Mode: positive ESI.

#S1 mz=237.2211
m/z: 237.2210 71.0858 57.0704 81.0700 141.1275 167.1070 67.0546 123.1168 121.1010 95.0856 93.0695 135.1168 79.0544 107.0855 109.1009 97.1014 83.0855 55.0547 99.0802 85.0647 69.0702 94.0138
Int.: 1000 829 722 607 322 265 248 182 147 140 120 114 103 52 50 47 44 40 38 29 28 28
The ion is C16H29O+. It comes off at 431 s.
Assigned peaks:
- 55.0547 C4H7+
- 57.0704 C4H9+
- 67.0546 C5H7+
- 71.0858 C5H11+
- 79.0544 C6H7+
- 81.0700 C6H9+
- 83.0855 C6H11+
- 93.0695 C7H9+
- 95.0856 C7H11+
- 97.1014 C7H13+
- 99.0802 C6H11O+
- 107.0855 C8H11+
- 109.1009 C8H13+
- 121.1010 C9H13+
- 123.1168 C9H15+
- 135.1168 C10H15+
- 141.1275 C9H17O+
- 237.2210 C16H29O+ precursor

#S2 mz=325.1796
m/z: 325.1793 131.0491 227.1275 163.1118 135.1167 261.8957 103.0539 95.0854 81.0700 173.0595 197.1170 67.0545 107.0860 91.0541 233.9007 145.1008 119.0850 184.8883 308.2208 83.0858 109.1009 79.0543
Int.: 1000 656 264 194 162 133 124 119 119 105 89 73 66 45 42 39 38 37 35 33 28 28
The ion is C21H25O3+. It comes off at 434 s.
Assigned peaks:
- 67.0545 C5H7+
- 79.0543 C6H7+
- 81.0700 C6H9+
- 83.0858 C6H11+
- 91.0541 C7H7+
- 95.0854 C7H11+
- 103.0539 C8H7+
- 107.0860 C8H11+
- 109.1009 C8H13+
- 119.0850 C9H11+
- 131.0491 C9H7O+
- 135.1167 C10H15+
- 145.1008 C11H13+
- 163.1118 C11H15O+
- 173.0595 C11H9O2+
- 197.1170 C11H17O3+
- 325.1793 C21H25O3+ precursor

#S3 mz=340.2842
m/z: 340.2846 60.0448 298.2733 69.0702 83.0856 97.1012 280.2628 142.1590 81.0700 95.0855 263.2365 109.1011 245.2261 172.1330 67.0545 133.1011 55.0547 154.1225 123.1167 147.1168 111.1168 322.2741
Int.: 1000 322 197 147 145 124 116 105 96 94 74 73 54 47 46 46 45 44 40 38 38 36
Ion C20H38NO3+, likely [M+H]+ of C20H37NO3; structure open. It comes off at 434 s.
Assigned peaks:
- 55.0547 C4H7+
- 60.0448 C2H6NO+
- 67.0545 C5H7+
- 69.0702 C5H9+
- 81.0700 C6H9+
- 83.0856 C6H11+
- 95.0855 C7H11+
- 97.1012 C7H13+
- 109.1011 C8H13+
- 111.1168 C8H15+
- 123.1167 C9H15+
- 133.1011 C10H13+
- 142.1590 C9H20N+
- 147.1168 C11H15+
- 154.1225 C9H16NO+
- 172.1330 C9H18NO2+
- 245.2261 C18H29+
- 263.2365 C18H31O+
- 280.2628 C18H34NO+
- 298.2733 C18H36NO2+
- 322.2741 C20H36NO2+
- 340.2846 C20H38NO3+ precursor

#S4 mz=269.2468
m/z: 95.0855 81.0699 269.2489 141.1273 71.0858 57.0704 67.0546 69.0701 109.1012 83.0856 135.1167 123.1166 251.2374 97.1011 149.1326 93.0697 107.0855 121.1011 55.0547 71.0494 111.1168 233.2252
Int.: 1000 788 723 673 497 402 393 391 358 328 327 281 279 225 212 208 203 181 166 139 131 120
The ion is C17H33O2+. It comes off at 436 s.
Assigned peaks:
- 55.0547 C4H7+
- 57.0704 C4H9+
- 67.0546 C5H7+
- 69.0701 C5H9+
- 71.0494 C4H7O+
- 71.0858 C5H11+
- 81.0699 C6H9+
- 83.0856 C6H11+
- 93.0697 C7H9+
- 95.0855 C7H11+
- 97.1011 C7H13+
- 107.0855 C8H11+
- 109.1012 C8H13+
- 111.1168 C8H15+
- 121.1011 C9H13+
- 123.1166 C9H15+
- 135.1167 C10H15+
- 141.1273 C9H17O+
- 251.2374 C17H31O+
- 269.2489 C17H33O2+ precursor

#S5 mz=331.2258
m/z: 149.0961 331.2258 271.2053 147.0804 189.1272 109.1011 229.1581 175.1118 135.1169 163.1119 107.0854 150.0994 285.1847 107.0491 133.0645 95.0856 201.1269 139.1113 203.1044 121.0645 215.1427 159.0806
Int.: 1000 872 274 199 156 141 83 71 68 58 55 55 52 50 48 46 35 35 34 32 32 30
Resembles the [M+H]+ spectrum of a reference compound (CC(C)C1=CC2=CCC3C(C)(C(=O)O)CCCC3(C)C2CC1=O, m/z 317.2111); the precursor differs by +CH2. Formula C21H30O3, [M+H]+. The formula is firmer than the structure. It comes off at 437 s.
Assigned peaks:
- 95.0856 C7H11+
- 107.0491 C7H7O+
- 107.0854 C8H11+
- 109.1011 C8H13+
- 121.0645 C8H9O+
- 133.0645 C9H9O+
- 135.1169 C10H15+
- 147.0804 C10H11O+
- 149.0961 C10H13O+
- 159.0806 C11H11O+
- 163.1119 C11H15O+
- 229.1581 C16H21O+
- 271.2053 C19H27O+
- 331.2258 C21H31O3+ precursor

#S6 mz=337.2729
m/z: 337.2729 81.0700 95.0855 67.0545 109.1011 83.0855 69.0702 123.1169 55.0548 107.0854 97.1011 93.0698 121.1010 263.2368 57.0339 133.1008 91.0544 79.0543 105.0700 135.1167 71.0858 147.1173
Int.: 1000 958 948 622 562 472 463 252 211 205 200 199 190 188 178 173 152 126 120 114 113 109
The ion is C21H37O3+. It comes off at 439 s.
Assigned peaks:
- 55.0548 C4H7+
- 57.0339 C3H5O+
- 67.0545 C5H7+
- 69.0702 C5H9+
- 71.0858 C5H11+
- 79.0543 C6H7+
- 81.0700 C6H9+
- 83.0855 C6H11+
- 91.0544 C7H7+
- 93.0698 C7H9+
- 95.0855 C7H11+
- 97.1011 C7H13+
- 105.0700 C8H9+
- 107.0854 C8H11+
- 109.1011 C8H13+
- 121.1010 C9H13+
- 123.1169 C9H15+
- 133.1008 C10H13+
- 135.1167 C10H15+
- 147.1173 C11H15+
- 263.2368 C18H31O+
- 337.2729 C21H37O3+ precursor

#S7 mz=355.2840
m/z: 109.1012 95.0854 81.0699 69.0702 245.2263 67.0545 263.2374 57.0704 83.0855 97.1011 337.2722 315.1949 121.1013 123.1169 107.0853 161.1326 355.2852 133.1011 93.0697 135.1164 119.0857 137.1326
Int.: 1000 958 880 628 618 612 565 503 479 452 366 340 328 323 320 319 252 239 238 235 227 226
Ion C21H39O4+, likely [M+H]+ of C21H38O4; structure open. Class: Fatty Acyls. It comes off at 439 s.
Assigned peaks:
- 57.0704 C4H9+
- 67.0545 C5H7+
- 69.0702 C5H9+
- 81.0699 C6H9+
- 83.0855 C6H11+
- 93.0697 C7H9+
- 95.0854 C7H11+
- 97.1011 C7H13+
- 107.0853 C8H11+
- 109.1012 C8H13+
- 119.0857 C9H11+
- 121.1013 C9H13+
- 123.1169 C9H15+
- 133.1011 C10H13+
- 135.1164 C10H15+
- 137.1326 C10H17+
- 161.1326 C12H17+
- 245.2263 C18H29+
- 263.2374 C18H31O+
- 355.2852 C21H39O4+ precursor

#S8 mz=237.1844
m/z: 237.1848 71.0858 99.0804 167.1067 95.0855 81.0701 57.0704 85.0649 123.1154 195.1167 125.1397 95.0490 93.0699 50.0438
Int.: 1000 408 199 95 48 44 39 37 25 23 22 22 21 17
The ion is C15H25O2+. It comes off at 445 s.
Assigned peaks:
- 57.0704 C4H9+
- 71.0858 C5H11+
- 81.0701 C6H9+
- 85.0649 C5H9O+
- 93.0699 C7H9+
- 95.0490 C6H7O+
- 95.0855 C7H11+
- 99.0804 C6H11O+
- 167.1067 C10H15O2+
- 237.1848 C15H25O2+ precursor

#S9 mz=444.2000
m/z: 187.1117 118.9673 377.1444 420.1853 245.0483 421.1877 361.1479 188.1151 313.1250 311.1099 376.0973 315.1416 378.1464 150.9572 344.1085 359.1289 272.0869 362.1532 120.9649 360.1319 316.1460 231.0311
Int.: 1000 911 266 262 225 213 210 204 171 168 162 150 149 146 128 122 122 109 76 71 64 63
No annotation. It comes off at 448 s.

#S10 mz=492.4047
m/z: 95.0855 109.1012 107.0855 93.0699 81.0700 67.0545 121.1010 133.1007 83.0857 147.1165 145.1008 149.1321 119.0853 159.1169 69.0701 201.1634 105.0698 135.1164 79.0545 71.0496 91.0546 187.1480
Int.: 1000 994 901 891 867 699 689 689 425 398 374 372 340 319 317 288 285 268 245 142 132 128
Ion C30H54NO4+, likely [M+NH4]+ of C30H50O4; structure open. It comes off at 448 s.
Assigned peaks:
- 67.0545 C5H7+
- 69.0701 C5H9+
- 71.0496 C4H7O+
- 79.0545 C6H7+
- 81.0700 C6H9+
- 83.0857 C6H11+
- 91.0546 C7H7+
- 93.0699 C7H9+
- 95.0855 C7H11+
- 105.0698 C8H9+
- 107.0855 C8H11+
- 109.1012 C8H13+
- 119.0853 C9H11+
- 121.1010 C9H13+
- 133.1007 C10H13+
- 135.1164 C10H15+
- 145.1008 C11H13+
- 147.1165 C11H15+
- 149.1321 C11H17+
- 159.1169 C12H15+
- 187.1480 C14H19+
- 201.1634 C15H21+

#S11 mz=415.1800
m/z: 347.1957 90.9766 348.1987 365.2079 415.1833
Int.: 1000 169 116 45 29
Unassigned. It comes off at 449 s.

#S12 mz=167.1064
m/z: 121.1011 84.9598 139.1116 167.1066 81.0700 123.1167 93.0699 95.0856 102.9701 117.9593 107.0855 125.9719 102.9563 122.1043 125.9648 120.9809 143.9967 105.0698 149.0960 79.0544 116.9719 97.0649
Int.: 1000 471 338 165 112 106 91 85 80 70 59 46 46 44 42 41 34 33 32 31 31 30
The ion is C10H15O2+. It comes off at 451 s.
Possible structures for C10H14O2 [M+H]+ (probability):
- Camphorquinone, CC12CCC(C(=O)C1=O)C2(C)C (0.20)
- none of these (0.80)
Assigned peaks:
- 81.0700 C6H9+
- 93.0699 C7H9+
- 95.0856 C7H11+
- 107.0855 C8H11+
- 121.1011 C9H13+
- 123.1167 C9H15+
- 139.1116 C9H15O+
- 167.1066 C10H15O2+ precursor

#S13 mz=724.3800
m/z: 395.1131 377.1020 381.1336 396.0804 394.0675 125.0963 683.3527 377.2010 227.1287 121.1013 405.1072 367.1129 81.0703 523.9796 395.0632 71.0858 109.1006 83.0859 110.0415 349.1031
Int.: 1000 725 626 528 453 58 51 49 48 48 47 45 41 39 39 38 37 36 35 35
Unknown. It comes off at 452 s.

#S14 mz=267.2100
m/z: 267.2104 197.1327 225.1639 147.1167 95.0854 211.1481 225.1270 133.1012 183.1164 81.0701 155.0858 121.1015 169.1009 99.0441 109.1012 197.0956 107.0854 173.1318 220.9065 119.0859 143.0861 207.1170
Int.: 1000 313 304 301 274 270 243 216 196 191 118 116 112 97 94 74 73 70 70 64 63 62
The ion is C20H27+. It comes off at 453 s.
Assigned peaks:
- 81.0701 C6H9+
- 95.0854 C7H11+
- 107.0854 C8H11+
- 109.1012 C8H13+
- 119.0859 C9H11+
- 121.1015 C9H13+
- 133.1012 C10H13+
- 143.0861 C11H11+
- 147.1167 C11H15+
- 155.0858 C12H11+
- 169.1009 C13H13+
- 173.1318 C13H17+
- 183.1164 C14H15+
- 197.1327 C15H17+
- 211.1481 C16H19+
- 225.1639 C17H21+
- 267.2104 C20H27+ precursor

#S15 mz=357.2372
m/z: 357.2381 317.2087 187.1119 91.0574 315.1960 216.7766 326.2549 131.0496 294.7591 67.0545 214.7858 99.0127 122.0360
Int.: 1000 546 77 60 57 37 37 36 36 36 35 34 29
Unknown. It comes off at 453 s.

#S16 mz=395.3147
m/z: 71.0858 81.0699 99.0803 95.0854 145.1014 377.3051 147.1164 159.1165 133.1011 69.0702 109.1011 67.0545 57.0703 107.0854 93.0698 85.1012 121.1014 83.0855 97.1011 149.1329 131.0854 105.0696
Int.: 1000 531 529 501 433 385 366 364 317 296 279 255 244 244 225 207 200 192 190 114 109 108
Tentative composition C24H43O4+. It comes off at 457 s.
Assigned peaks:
- 57.0703 C4H9+
- 67.0545 C5H7+
- 69.0702 C5H9+
- 71.0858 C5H11+
- 81.0699 C6H9+
- 83.0855 C6H11+
- 85.1012 C6H13+
- 93.0698 C7H9+
- 95.0854 C7H11+
- 97.1011 C7H13+
- 99.0803 C6H11O+
- 105.0696 C8H9+
- 107.0854 C8H11+
- 109.1011 C8H13+
- 121.1014 C9H13+
- 131.0854 C10H11+
- 133.1011 C10H13+
- 145.1014 C11H13+
- 147.1164 C11H15+
- 149.1329 C11H17+
- 159.1165 C12H15+
- 377.3051 C24H41O3+

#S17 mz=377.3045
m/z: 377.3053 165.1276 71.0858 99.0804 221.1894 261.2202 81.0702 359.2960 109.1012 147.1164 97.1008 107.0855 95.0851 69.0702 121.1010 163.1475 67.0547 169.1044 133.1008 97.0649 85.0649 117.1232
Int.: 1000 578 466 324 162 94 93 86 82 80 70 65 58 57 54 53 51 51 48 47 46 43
The ion is C24H41O3+. Co-elutes with S16, which gives this ion as a fragment: possibly formed in the source. It comes off at 459 s.
Assigned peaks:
- 67.0547 C5H7+
- 69.0702 C5H9+
- 71.0858 C5H11+
- 81.0702 C6H9+
- 85.0649 C5H9O+
- 95.0851 C7H11+
- 97.0649 C6H9O+
- 97.1008 C7H13+
- 99.0804 C6H11O+
- 107.0855 C8H11+
- 109.1012 C8H13+
- 121.1010 C9H13+
- 133.1008 C10H13+
- 147.1164 C11H15+
- 163.1475 C12H19+
- 165.1276 C11H17O+
- 221.1894 C15H25O+
- 261.2202 C18H29O+
- 377.3053 C24H41O3+ precursor

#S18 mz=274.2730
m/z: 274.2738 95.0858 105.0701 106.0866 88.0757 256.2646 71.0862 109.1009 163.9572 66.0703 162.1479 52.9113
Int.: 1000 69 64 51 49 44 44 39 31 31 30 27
The ion is C16H36NO2+. Class: Fatty Acyls. It comes off at 464 s.
Assigned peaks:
- 71.0862 C5H11+
- 95.0858 C7H11+
- 109.1009 C8H13+
- 162.1479 C8H20NO2+
- 274.2738 C16H36NO2+ precursor

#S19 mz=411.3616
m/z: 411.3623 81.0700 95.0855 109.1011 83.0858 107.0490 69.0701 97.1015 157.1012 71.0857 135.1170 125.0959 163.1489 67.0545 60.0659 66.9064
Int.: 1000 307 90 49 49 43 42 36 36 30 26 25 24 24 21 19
The ion is C29H47O+. Class: Steroids and steroid derivatives. It comes off at 465 s.
Assigned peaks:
- 67.0545 C5H7+
- 69.0701 C5H9+
- 71.0857 C5H11+
- 81.0700 C6H9+
- 83.0858 C6H11+
- 95.0855 C7H11+
- 97.1015 C7H13+
- 107.0490 C7H7O+
- 109.1011 C8H13+
- 125.0959 C8H13O+
- 135.1170 C10H15+
- 157.1012 C12H13+
- 163.1489 C12H19+
- 411.3623 C29H47O+ precursor

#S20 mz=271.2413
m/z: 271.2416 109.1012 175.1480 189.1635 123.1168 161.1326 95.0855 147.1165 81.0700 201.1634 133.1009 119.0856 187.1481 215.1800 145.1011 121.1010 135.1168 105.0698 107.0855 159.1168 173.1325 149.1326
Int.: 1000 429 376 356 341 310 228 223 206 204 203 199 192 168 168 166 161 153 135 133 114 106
The ion is C20H31+. It comes off at 465 s.
Assigned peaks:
- 81.0700 C6H9+
- 95.0855 C7H11+
- 105.0698 C8H9+
- 107.0855 C8H11+
- 109.1012 C8H13+
- 119.0856 C9H11+
- 121.1010 C9H13+
- 123.1168 C9H15+
- 133.1009 C10H13+
- 135.1168 C10H15+
- 145.1011 C11H13+
- 147.1165 C11H15+
- 149.1326 C11H17+
- 159.1168 C12H15+
- 161.1326 C12H17+
- 173.1325 C13H17+
- 175.1480 C13H19+
- 187.1481 C14H19+
- 189.1635 C14H21+
- 201.1634 C15H21+
- 215.1800 C16H23+
- 271.2416 C20H31+ precursor

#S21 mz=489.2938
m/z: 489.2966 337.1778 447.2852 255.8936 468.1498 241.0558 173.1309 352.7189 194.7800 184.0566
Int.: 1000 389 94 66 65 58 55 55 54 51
Unassigned. It comes off at 470 s.

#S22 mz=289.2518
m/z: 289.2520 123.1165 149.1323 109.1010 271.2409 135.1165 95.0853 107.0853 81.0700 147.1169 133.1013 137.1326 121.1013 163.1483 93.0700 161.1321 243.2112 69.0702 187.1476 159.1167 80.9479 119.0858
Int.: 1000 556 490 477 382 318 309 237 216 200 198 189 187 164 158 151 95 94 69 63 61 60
The ion is C20H33O+. It comes off at 471 s.
Assigned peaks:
- 69.0702 C5H9+
- 81.0700 C6H9+
- 93.0700 C7H9+
- 95.0853 C7H11+
- 107.0853 C8H11+
- 109.1010 C8H13+
- 119.0858 C9H11+
- 121.1013 C9H13+
- 123.1165 C9H15+
- 133.1013 C10H13+
- 135.1165 C10H15+
- 137.1326 C10H17+
- 147.1169 C11H15+
- 149.1323 C11H17+
- 159.1167 C12H15+
- 161.1321 C12H17+
- 163.1483 C12H19+
- 187.1476 C14H19+
- 243.2112 C18H27+
- 271.2409 C20H31+
- 289.2520 C20H33O+ precursor

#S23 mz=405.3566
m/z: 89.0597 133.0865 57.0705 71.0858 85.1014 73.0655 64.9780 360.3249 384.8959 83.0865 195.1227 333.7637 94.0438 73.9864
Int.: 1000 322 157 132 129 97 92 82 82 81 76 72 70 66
Ion C23H49O5+, likely [M+H]+ of C23H48O5; structure open. Class: Organooxygen compounds. It comes off at 498 s.
Possible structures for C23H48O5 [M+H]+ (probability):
- 2-[2-[2-(2-pentadecoxyethoxy)ethoxy]ethoxy]ethanol, CCCCCCCCCCCCCCCOCCOCCOCCOCCO (0.30)
- CC(C)CCCC(C)CCCC(C)CCOCCOCCOCCOCCO (0.04)
- none of these (0.66)
Assigned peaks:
- 57.0705 C4H9+
- 71.0858 C5H11+
- 73.0655 C4H9O+
- 83.0865 C6H11+
- 85.1014 C6H13+
- 195.1227 C8H19O5+

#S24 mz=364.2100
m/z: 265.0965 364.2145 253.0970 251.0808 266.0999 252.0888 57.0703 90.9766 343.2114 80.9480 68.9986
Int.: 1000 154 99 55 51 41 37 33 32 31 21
Unassigned. It comes off at 507 s.

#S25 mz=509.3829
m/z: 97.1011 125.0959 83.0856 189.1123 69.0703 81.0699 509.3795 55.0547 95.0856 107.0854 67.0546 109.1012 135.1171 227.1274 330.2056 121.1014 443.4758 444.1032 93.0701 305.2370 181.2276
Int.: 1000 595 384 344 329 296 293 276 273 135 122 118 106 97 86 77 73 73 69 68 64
Tentative composition C30H53O6+. It comes off at 509 s.
Assigned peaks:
- 55.0547 C4H7+
- 67.0546 C5H7+
- 69.0703 C5H9+
- 81.0699 C6H9+
- 83.0856 C6H11+
- 93.0701 C7H9+
- 95.0856 C7H11+
- 97.1011 C7H13+
- 107.0854 C8H11+
- 109.1012 C8H13+
- 121.1014 C9H13+
- 125.0959 C8H13O+
- 135.1171 C10H15+
- 189.1123 C9H17O4+
- 227.1274 C12H19O4+
- 509.3795 C30H53O6+ precursor

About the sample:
Instrument: Q Exactive
Preparation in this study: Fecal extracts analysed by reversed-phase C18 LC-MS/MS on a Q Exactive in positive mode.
Run type: medium control
Study: ONR Primary - Rat - fecal
Repository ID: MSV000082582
